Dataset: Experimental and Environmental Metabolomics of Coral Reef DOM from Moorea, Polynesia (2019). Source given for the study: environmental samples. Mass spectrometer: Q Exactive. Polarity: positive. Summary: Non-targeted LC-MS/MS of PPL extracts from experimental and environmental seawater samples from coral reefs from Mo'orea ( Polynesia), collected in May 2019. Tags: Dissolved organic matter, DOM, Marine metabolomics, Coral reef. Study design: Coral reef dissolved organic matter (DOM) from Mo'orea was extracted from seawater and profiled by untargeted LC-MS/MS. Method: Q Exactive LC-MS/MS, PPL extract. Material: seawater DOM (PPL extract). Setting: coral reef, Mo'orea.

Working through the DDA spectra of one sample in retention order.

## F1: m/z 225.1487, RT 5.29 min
85.029:84[C4H5O2+] 95.086:7[C7H11+] 99.044:18[C5H7O2+] 107.086:14[C8H11+] 109.065:8[C7H9O+] 109.101:6[C8H13+] 119.086:6[C9H11+] 121.101:12[C9H13+] 123.081:13[C8H11O+] 123.117:50[C9H15+] 125.096:7[C8H13O+] 137.096:8[C9H13O+ loss of C4H8O2] 149.096:13[C10H13O+ loss of C3H8O2] 151.075:11[C9H11O2+ loss of C4H10O] 165.091:6[C10H13O2+ loss of C3H8O] 167.107:10[C10H15O2+ loss of C3H6O] 179.107:6[C11H15O2+ loss of C2H6O] 183.138:7[C11H19O2+ loss of C2H2O] 189.127:6[C13H17O+ loss of 2 H2O] 207.102:6 207.138:100[C13H19O2+ loss of H2O] 225.148:26[C13H21O3+ precursor]
Result: C13H21O3+; most likely C13H20O3 as [M+H]+. No structure assigned.

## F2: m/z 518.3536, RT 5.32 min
87.044:13[C4H7O2+] 89.060:100[C4H9O2+] 101.060:5[C5H9O2+] 103.075:13[C5H11O2+] 133.086:66[C6H13O3+] 147.102:15[C7H15O3+] 177.112:14[C8H17O4+] 191.128:7[C9H19O4+]
Result: C23H52NO11+; most likely C23H48O11 as [M+NH4]+. No structure assigned. Likely class: Organooxygen compounds.

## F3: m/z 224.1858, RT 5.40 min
83.086:6[C6H11+] 89.060:100[C4H9O2+ (*CCOCCO)] 101.096:13[C6H13O+ (*CCOCCCC)] 133.086:36 145.122:15[C8H17O2+ (*CCOCCOCCCC)] 151.097:39[C6H15O4+ (*OCCOCCOCCO)] 207.159:38[C10H23O4+ loss of NH3]
Result: Triethylene glycol monobutyl ether, CCCCOCCOCCOCCO; C10H22O4, [M+NH4]+. No standard was run. Likely class: Organooxygen compounds.
Chance of each structure for C10H22O4 [M+NH4]+: Triethylene glycol monobutyl ether, CCCCOCCOCCOCCO (0.96); not listed (0.04)

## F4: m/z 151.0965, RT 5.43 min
81.070:5 89.060:100[C4H9O2+ loss of C2H6O2] 91.054:4 93.070:6 95.086:6 105.070:6 107.086:9 109.065:4 109.101:8 123.081:14 128.019:6 151.096:6[C6H15O4+ precursor]
Result: Ion formula C6H15O4+; adduct and structure open. Likely class: Organooxygen compounds. May be an in-source fragment.

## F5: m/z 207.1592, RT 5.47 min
83.086:6[C6H11+] 89.060:100[C4H9O2+] 101.096:10[C6H13O+] 133.086:14[C6H13O3+ loss of C4H10O] 151.097:9[C6H15O4+ loss of C4H8]
Result: Ion formula C10H23O4+; adduct and structure open. Likely class: Organooxygen compounds.

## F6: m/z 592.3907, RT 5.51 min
81.070:11[C6H9+] 87.044:18[C4H7O2+] 89.060:100[C4H9O2+] 99.081:23[C6H11O+] 131.071:5[C6H11O3+] 133.086:94[C6H13O3+] 143.107:16[C8H15O2+] 151.097:5[C6H15O4+] 177.112:19[C8H17O4+] 187.133:8[C10H19O3+] 195.123:5[C8H19O5+] 231.159:10[C12H23O4+] 239.149:5[C10H23O6+] 575.364:13[C26H55O13+ loss of NH3]
Result: C26H58NO13+; most likely C26H54O13 as [M+NH4]+. No structure assigned. Likely class: Organooxygen compounds.

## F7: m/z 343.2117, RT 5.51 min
93.070:42[C7H9+] 107.086:64[C8H11+] 119.086:45[C9H11+] 135.081:41[C9H11O+] 139.075:67[C8H11O2+] 149.096:77[C10H13O+] 159.117:52[C12H15+] 165.091:48[C10H13O2+] 179.107:100[C11H15O2+] 187.112:46[C13H15O+] 195.138:46[C12H19O2+] 205.122:77 217.159:72[C15H21O+] 221.154:55[C14H21O2+] 233.117:60 245.154:54[C16H21O2+ loss of C2H10O4] 251.128:65 261.185:50[C17H25O2+ loss of CH6O4] 263.164:52[C16H23O3+ loss of C2H8O3] 271.169:44[C18H23O2+ loss of H8O4] 289.180:75[C18H25O3+ loss of 3 H2O] 307.190:65[C18H27O4+ loss of 2 H2O]
Result: Ion formula C18H31O6+; adduct and structure open.

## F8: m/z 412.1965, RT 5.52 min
243.138:18[C16H19O2+] 271.133:20[C17H19O3+] 285.149:25[C18H21O3+] 289.144:15[C17H21O4+] 299.128:19[C18H19O4+] 303.159:20[C18H23O4+] 313.144:39[C19H21O4+ loss of CH9NO4] 317.139:23[C18H21O5+ loss of C2H9NO3] 331.117:18[C18H19O6+ loss of C2H11NO2] 331.154:61[C19H23O5+ loss of CH7NO3] 335.149:16[C18H23O6+ loss of C2H7NO2] 341.139:20[C20H21O5+ loss of H9NO3] 349.128:19[C18H21O7+ loss of C2H9NO] 349.165:37[C19H25O6+ loss of CH5NO2] 359.149:61[C20H23O6+ loss of 2 H2O + NH3] 359.187:15 377.121:28 377.160:100[C20H25O7+ loss of H2O + NH3] 380.134:22 380.296:15 395.132:18 395.171:54[C20H27O8+ loss of NH3]
Result: C20H30NO8+; most likely C20H26O8 as [M+NH4]+. No structure assigned.

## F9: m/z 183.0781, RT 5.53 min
98.984:100[H4O4P+ loss of C6H12] 127.015:37[C2H8O4P+ loss of C4H8] 155.047:12[C4H12O4P+ loss of C2H4]
Result: Triethyl phosphate, CCOP(=O)(OCC)OCC; C6H15O4P, [M+H]+. No standard was run. Likely class: Organic phosphoric acids and derivatives.
Chance of each structure for C6H15O4P [M+H]+: Triethyl phosphate, CCOP(=O)(OCC)OCC (0.98); not listed (0.02)

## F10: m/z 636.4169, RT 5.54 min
81.070:6[C6H9+] 87.044:16[C4H7O2+] 89.060:100[C4H9O2+] 99.081:25[C6H11O+] 131.070:5[C6H11O3+] 133.086:77[C6H13O3+] 143.107:7[C8H15O2+] 177.112:21[C8H17O4+] 239.149:6[C10H23O6+] 283.175:6[C12H27O7+] 619.390:17[C28H59O14+ loss of NH3]
Result: C28H62NO14+; most likely C28H58O14 as [M+NH4]+. No structure assigned.

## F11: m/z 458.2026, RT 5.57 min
117.055:50[C5H9O3+] 203.110:31 299.128:29[C18H19O4+] 313.145:37[C19H21O4+] 317.139:35[C18H21O5+] 327.123:26[C19H19O5+] 331.155:34[C19H23O5+] 345.134:41[C19H21O6+] 359.149:54[C20H23O6+ loss of CH9NO4] 359.187:26 363.144:39[C19H23O7+ loss of C2H9NO3] 373.126:26 377.160:81[C20H25O7+ loss of CH7NO3] 387.143:37[C21H23O7+ loss of H9NO3] 387.182:29 391.137:32 395.174:37 405.154:83[C21H25O8+ loss of 2 H2O + NH3] 405.194:27 409.152:27 423.164:100[C21H27O9+ loss of H2O + NH3] 441.180:34
Result: C21H32NO10+; most likely C21H28O10 as [M+NH4]+. No structure assigned.

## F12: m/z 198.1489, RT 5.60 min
92.058:4 109.101:4[C8H13+ loss of C3H7NO2] 110.097:5[C7H12N+ loss of C4H8O2] 136.022:8 138.091:3[C8H12NO+ loss of C3H8O] 151.009:3 152.143:20[C10H18N+ loss of CH2O2] 170.154:3[C10H20NO+ loss of CO] 179.994:9 180.138:60[C11H18NO+ loss of H2O] 198.149:100[C11H20NO2+ precursor]
Result: Ion formula C11H20NO2+; adduct and structure open.

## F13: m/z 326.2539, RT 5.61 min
99.081:5[C6H11O+] 115.075:9[C6H11O2+] 117.091:100[C6H13O2+] 175.133:32[C9H19O3+] 193.143:5[C9H21O4+] 233.175:9[C12H25O4+ loss of C3H11NO2] 291.123:5 309.133:8 309.227:44[C15H33O6+ loss of NH3]
Result: C15H36NO6+; most likely C15H32O6 as [M+NH4]+. No structure assigned. Likely class: Organooxygen compounds.

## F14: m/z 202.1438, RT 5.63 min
79.054:8[C6H7+] 83.086:12[C6H11+] 93.070:5[C7H9+] 97.101:37[C7H13+] 107.086:32[C8H11+ loss of C2H9NO3] 124.112:10[C8H14N+ loss of C2H6O3] 125.096:53[C8H13O+ loss of C2H7NO2] 135.080:24[C9H11O+ loss of CH9NO2] 142.123:16[C8H16NO+ loss of C2H4O2] 152.107:12[C9H14NO+ loss of CH6O2] 153.091:21[C9H13O2+ loss of CH7NO] 170.118:100[C9H16NO2+ loss of CH4O] 171.102:4[C9H15O3+ loss of CH5N]
Result: Ion formula C10H20NO3+; adduct and structure open. Likely class: Fatty Acyls.

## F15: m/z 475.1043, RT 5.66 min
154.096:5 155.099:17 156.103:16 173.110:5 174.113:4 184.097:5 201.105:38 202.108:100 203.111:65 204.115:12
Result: No annotation.

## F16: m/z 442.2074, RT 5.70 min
283.133:26[C18H19O3+] 297.149:22[C19H21O3+] 301.144:25[C18H21O4+] 315.123:20[C18H19O5+] 315.159:33[C19H23O4+] 325.144:25[C20H21O4+] 329.139:35[C19H21O5+] 333.133:21[C18H21O6+] 343.154:49[C20H23O5+ loss of CH9NO4] 347.149:36[C19H23O6+ loss of C2H9NO3] 361.127:27 361.165:64[C20H25O6+ loss of CH7NO3] 365.160:24[C19H25O7+ loss of C2H7NO2] 371.148:31[C21H23O6+ loss of H9NO3] 375.146:20 379.138:24[C19H23O8+ loss of C2H9NO] 379.176:33[C20H27O7+ loss of CH5NO2] 389.160:74[C21H25O7+ loss of 2 H2O + NH3] 389.199:21 407.131:32 407.171:100[C21H27O8+ loss of H2O + NH3] 425.188:38
Result: C21H32NO9+; most likely C21H28O9 as [M+NH4]+. No structure assigned.

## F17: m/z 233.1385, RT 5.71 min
83.049:17[C5H7O+] 97.065:13[C6H9O+] 101.060:11[C5H9O2+] 105.070:5[C8H9+] 111.044:96[C6H7O2+] 115.075:90[C6H11O2+] 123.080:19[C8H11O+] 129.055:65[C6H9O3+] 143.070:87[C7H11O3+ loss of C4H10O2] 147.065:5[C6H11O4+ loss of C5H10O] 151.076:42[C9H11O2+ loss of C2H10O3] 161.081:100[C7H13O4+ loss of C4H8O] 183.102:7[C10H15O3+ loss of CH6O2]
Result: C11H21O5+; most likely C11H20O5 as [M+H]+. No structure assigned. Likely class: Hydroxy acids and derivatives.
Chance of each structure for C11H20O5 [M+H]+: 6-O-(4-hydroxybutyl) 1-O-methyl hexanedioate, COC(=O)CCCCC(=O)OCCCCO (0.15); 7-(4-hydroxybutoxy)-7-oxoheptanoic acid, O=C(O)CCCCCC(=O)OCCCCO (0.09); 7-(3-hydroxybutoxy)-7-oxoheptanoic acid, CC(O)CCOC(=O)CCCCCC(=O)O (0.04); not listed (0.72)

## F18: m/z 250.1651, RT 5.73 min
83.049:5[C5H7O+] 97.065:4[C6H9O+] 101.060:4[C5H9O2+] 111.044:39[C6H7O2+] 115.075:29[C6H11O2+] 129.055:21[C6H9O3+] 143.070:72 161.081:100[C7H13O4+ loss of C4H11NO]
Result: Ion formula C11H24NO5+; adduct and structure open.

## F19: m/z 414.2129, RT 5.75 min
100.112:28 117.055:100[C5H9O3+] 131.070:30[C6H11O3+] 210.149:41[C12H20NO2+] 273.113:26 273.149:25[C17H21O3+] 287.128:24[C17H19O4+] 301.144:27[C18H21O4+] 315.123:25[C18H19O5+ loss of C2H13NO3] 315.160:45[C19H23O4+ loss of CH9NO4] 319.118:28[C17H19O6+ loss of C3H13NO2] 319.155:27[C18H23O5+ loss of C2H9NO3] 333.134:47[C18H21O6+ loss of C2H11NO2] 333.170:54[C19H25O5+ loss of CH7NO3] 343.155:38[C20H23O5+ loss of H9NO3] 351.144:41[C18H23O7+ loss of C2H9NO] 361.128:33 361.165:75[C20H25O6+ loss of 2 H2O + NH3] 379.138:68 379.176:88[C20H27O7+ loss of H2O + NH3] 397.149:36 397.187:32[C20H29O8+ loss of NH3]
Result: Ion formula C20H32NO8+; adduct and structure open.

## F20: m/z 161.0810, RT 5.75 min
83.049:23[C5H7O+ loss of C2H6O3] 97.065:11[C6H9O+ loss of CH2O2 + H2O] 101.060:11[C5H9O2+ loss of C2H4O2] 111.044:69[C6H7O2+ loss of CH6O2] 115.075:100[C6H11O2+ loss of CH2O2] 129.055:59[C6H9O3+ loss of CH4O] 133.065:5 143.070:17[C7H11O3+ loss of H2O] 161.081:10[C7H13O4+ precursor]
Result: Ion formula C7H13O4+; adduct and structure open.

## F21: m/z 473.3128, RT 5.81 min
83.086:2[C6H11+] 100.112:30[C6H14N+] 130.029:3 133.029:10[C8H5O2+] 149.024:2[C8H5O3+] 182.154:3[C11H20NO+] 209.165:5[C12H21N2O+] 210.149:11[C12H20NO2+] 229.135:7[C14H17N2O+] 230.118:18[C14H16NO2+] 246.160:4[C14H20N3O+] 247.145:15[C14H19N2O2+] 248.128:2[C14H18NO3+] 329.223:6[C20H29N2O2+] 346.249:22[C20H32N3O2+] 355.215:3 356.197:9[C20H26N3O3+] 437.293:2 455.302:55[C26H39N4O3+ loss of H2O] 473.313:100[C26H41N4O4+ precursor]
Result: C26H41N4O4+; most likely C26H40N4O4 as [M+H]+. No structure assigned.

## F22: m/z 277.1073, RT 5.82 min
121.028:100[C7H5O2+] 121.065:8[C8H9O+] 123.044:17[C7H7O2+] 135.080:11[C9H11O+] 161.096:4[C11H13O+] 171.081:7[C12H11O+] 183.065:12[C9H11O4+ loss of C6H6O] 189.091:16[C12H13O2+ loss of C3H4O3] 213.091:6[C14H13O2+ loss of CH2O2 + H2O] 217.086:31[C13H13O3+ loss of C2H4O2] 231.101:20[C14H15O3+ loss of CH2O2] 259.097:21[C15H15O4+ loss of H2O]
Result: Ion formula C15H17O5+; adduct and structure open.

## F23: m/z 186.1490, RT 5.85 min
79.054:4[C6H7+] 81.070:6[C6H9+] 91.054:25[C7H7+ loss of C3H13NO2] 93.070:26[C7H9+ loss of C3H11NO2] 95.049:4[C6H7O+ loss of C4H13NO] 95.086:81[C7H11+ loss of C3H9NO2] 100.076:6[C5H10NO+ loss of C5H10O] 109.101:82[C8H13+ loss of C2H7NO2] 112.112:6[C7H14N+ loss of C3H6O2] 119.086:53[C9H11+ loss of CH9NO2] 134.096:16[C9H12N+ loss of CH8O2] 136.112:9[C9H14N+ loss of CH6O2] 137.096:96[C9H13O+ loss of CH7NO] 154.123:35[C9H16NO+ loss of CH4O] 186.149:100[C10H20NO2+ precursor]
Result: Ion formula C10H20NO2+; adduct and structure open.

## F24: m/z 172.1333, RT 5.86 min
81.070:5[C6H9+ loss of C3H9NO2] 83.086:5[C6H11+ loss of C3H7NO2] 95.086:7[C7H11+ loss of C2H7NO2] 109.101:100[C8H13+ loss of CH5NO2] 111.080:4[C7H11O+ loss of C2H7NO] 119.086:8[C9H11+ loss of 2 H2O + NH3] 137.096:6[C9H13O+ loss of H2O + NH3] 155.107:19[C9H15O2+ loss of NH3]
Result: C9H18NO2+; most likely C9H14O2 as [M+NH4]+. No structure assigned.

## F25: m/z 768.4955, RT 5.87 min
81.070:6[C6H9+] 87.044:20[C4H7O2+] 89.060:100[C4H9O2+] 99.081:17[C6H11O+] 113.096:5[C7H13O+] 131.070:6[C6H11O3+] 133.086:78[C6H13O3+] 143.107:6[C8H15O2+] 177.112:19[C8H17O4+] 283.175:4[C12H27O7+] 751.470:7[C34H71O17+ loss of NH3]
Result: C34H74NO17+; most likely C34H70O17 as [M+NH4]+. No structure assigned. Likely class: Organooxygen compounds.
Chance of each structure for C34H70O17 [M+NH4]+: CCC(CO)(COCCOCCOCCOCCOCCOCCOCCO)COCCOCCOCCOCCOCCOCCOCCO (in silico) (0.07); CCC(COCCOCCOCCOCCO)(COCCOCCOCCOCCOCCO)COCCOCCOCCOCCOCCO (in silico) (0.04); not listed (0.89)
